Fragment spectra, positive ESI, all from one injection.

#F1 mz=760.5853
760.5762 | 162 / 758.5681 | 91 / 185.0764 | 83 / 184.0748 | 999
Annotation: Level 3: PC 34:1 | C42H82NO8P | [M+H]+. Eluted at 526 s.
Fragment ions: 184.0748 = C5H15NO4P+

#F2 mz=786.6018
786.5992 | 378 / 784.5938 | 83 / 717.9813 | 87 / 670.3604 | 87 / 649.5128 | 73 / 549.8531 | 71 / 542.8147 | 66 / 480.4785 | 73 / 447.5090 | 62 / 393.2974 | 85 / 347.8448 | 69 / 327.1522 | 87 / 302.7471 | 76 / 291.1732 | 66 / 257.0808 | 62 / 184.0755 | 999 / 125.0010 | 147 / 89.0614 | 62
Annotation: Lipid: PC 36:2 (C44H84NO8P, [M+H]+). Eluted at 543 s.
Fragment ions: 786.5992 = precursor | 480.4785 = C31H62NO2+ | 291.1732 = C14H28O4P+ | 125.0010 = C2H6O4P+

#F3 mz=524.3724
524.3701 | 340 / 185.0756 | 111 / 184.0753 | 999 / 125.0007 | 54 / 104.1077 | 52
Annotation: LPC 18:0, C26H54NO7P, [M+H]+; lysophosphatidylcholine by its class-specific fragments. Branching and the place of the chain on the backbone are not determined. Eluted at 540 s.
Fragment ions: 524.3701 = precursor | 184.0753 = C5H15NO4P+ | 125.0007 = C2H6O4P+ | 104.1077 = C5H14NO+

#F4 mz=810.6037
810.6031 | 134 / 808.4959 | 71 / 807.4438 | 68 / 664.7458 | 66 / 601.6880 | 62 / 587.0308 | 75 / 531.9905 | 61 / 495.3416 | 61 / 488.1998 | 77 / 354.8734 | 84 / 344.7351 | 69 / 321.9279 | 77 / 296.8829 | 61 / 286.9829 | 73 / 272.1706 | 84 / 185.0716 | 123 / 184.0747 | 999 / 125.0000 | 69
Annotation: Level 3: PC 38:4 | C46H84NO8P | [M+H]+. Eluted at 531 s.
Fragment ions: 810.6031 = precursor | 184.0747 = C5H15NO4P+ | 125.0000 = C2H6O4P+

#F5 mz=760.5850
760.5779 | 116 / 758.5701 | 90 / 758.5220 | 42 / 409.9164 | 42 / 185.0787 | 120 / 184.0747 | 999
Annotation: Fragments are those of a phosphatidylcholine. Mass fits PC 34:1, C42H82NO8P, as [M+H]+. Eluted at 524 s.
Fragment ions: 184.0747 = C5H15NO4P+

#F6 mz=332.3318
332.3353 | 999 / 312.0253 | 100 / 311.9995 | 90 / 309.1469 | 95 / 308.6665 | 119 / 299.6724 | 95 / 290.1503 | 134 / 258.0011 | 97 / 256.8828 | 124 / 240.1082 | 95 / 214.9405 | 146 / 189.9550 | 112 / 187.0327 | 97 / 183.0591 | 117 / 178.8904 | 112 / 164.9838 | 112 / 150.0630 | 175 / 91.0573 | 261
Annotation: Unassigned. Eluted at 549 s.

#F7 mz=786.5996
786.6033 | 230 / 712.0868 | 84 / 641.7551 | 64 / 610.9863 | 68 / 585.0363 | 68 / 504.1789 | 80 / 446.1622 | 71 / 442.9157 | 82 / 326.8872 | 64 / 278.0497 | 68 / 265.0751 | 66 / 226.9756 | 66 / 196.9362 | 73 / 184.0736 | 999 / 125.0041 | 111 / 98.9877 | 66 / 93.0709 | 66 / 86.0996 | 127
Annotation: [M+H]+ of PC 36:2, C44H84NO8P (rule-based lipid annotation). Sum composition; the individual chains are not resolved. Eluted at 539 s.
Fragment ions: 786.6033 = precursor | 184.0736 = C5H15NO4P+ | 93.0709 = C7H9+

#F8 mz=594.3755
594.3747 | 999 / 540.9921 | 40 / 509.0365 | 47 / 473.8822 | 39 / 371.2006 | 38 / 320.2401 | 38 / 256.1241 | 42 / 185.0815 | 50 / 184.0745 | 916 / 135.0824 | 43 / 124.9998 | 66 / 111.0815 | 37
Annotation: Not annotated. Eluted at 530 s.

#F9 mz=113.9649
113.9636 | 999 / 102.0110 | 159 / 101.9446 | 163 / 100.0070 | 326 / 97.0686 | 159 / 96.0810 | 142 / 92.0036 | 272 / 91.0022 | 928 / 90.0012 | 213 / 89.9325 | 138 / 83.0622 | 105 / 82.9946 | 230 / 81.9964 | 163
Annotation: No confident match or formula. Eluted at 526 s.

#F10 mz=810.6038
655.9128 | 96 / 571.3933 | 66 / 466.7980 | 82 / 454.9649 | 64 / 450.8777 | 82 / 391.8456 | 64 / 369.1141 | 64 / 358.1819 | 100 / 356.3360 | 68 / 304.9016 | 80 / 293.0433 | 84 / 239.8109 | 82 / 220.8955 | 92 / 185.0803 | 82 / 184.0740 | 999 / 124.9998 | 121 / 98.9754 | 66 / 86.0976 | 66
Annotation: PC 38:4, C46H84NO8P, [M+H]+; phosphatidylcholine by its class-specific fragments. Only the total of carbons and double bonds is known. Eluted at 530 s.
Fragment ions: 358.1819 = C24H24NO2+ | 293.0433 = C10H14O8P+ | 184.0740 = C5H15NO4P+ | 124.9998 = C2H6O4P+ | 86.0976 = C5H12N+

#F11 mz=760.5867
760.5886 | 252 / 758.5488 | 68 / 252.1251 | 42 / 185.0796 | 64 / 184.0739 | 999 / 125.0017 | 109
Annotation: Fragments are those of a phosphatidylcholine. Mass fits PC 34:1, C42H82NO8P, as [M+H]+. Sum composition; the individual chains are not resolved. Eluted at 525 s.
Fragment ions: 760.5886 = precursor | 252.1251 = C13H18NO4+ | 184.0739 = C5H15NO4P+

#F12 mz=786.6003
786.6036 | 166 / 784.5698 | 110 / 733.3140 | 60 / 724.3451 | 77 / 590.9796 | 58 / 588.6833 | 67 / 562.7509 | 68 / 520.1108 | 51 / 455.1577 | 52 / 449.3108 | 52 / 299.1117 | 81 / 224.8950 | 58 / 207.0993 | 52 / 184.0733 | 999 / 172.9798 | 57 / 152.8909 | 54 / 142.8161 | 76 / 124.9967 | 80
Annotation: Fragments are those of a phosphatidylcholine. Mass fits PC 36:2, C44H84NO8P, as [M+H]+. Sum composition; the individual chains are not resolved. Eluted at 544 s.
Fragment ions: 786.6036 = precursor | 184.0733 = C5H15NO4P+

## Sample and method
Organism: Mus musculus
Mass spectrometer: maXis 4G
Extract: methanol
Dose: 10x dilution
Material: portal vein blood plasma
Setting: specific-pathogen-free
Study: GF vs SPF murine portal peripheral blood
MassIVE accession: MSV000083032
